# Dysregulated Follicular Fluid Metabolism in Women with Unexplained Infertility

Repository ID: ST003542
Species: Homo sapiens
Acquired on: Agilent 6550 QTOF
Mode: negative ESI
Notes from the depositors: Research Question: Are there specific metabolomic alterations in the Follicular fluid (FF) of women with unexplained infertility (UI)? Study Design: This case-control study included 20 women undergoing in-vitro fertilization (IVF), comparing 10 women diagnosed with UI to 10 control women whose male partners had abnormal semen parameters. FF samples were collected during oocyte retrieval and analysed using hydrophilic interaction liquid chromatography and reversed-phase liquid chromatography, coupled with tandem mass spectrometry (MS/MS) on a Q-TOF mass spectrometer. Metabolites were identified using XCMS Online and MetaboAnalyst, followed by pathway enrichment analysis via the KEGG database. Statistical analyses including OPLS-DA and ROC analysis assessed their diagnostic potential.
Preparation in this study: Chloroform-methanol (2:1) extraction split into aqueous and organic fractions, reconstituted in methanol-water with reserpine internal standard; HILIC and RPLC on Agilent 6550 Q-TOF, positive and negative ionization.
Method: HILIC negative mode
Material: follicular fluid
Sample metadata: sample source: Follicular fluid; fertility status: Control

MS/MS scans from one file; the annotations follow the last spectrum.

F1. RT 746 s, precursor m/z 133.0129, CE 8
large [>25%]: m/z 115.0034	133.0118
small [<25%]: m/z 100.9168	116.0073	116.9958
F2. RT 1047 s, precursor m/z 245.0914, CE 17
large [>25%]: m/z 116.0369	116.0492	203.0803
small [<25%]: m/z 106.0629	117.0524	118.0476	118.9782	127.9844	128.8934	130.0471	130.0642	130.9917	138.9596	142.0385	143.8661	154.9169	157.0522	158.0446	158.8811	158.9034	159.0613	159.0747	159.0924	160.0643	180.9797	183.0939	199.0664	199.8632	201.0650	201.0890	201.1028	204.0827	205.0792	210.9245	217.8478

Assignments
F1 (133.0129): Likely formula C4H6O5 ([M-H]-, ion C4H5O5-). Confidence 0.90.
Chance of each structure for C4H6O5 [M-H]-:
- Malic acid, O=C(O)CC(O)C(=O)O: 0.28
- 3-hydroperoxy-4-oxobutanoic acid, O=CC(CC(=O)O)OO: 0.04
- none of these: 0.68
Annotated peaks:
- 115.0034 = C4H3O4- (loss of H2O)
- 133.0118 = precursor
F2 (245.0914): Ion formula C13H13N2O3-; adduct and structure open. Class: Carboxylic acids and derivatives.
Annotated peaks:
- 116.0369 = C7H4N2-•
- 116.0492 = C8H6N- (loss of C5H7NO3)
- 130.0642 = C9H8N- (loss of C4H5NO3)
- 159.0924 = C10H11N2- (loss of C3H2O3)
- 201.0650 = C11H9N2O2- (loss of C2H4O)
- 201.1028 = C12H13N2O- (loss of CO2)
- 203.0803 = C11H11N2O2- (loss of C2H2O)
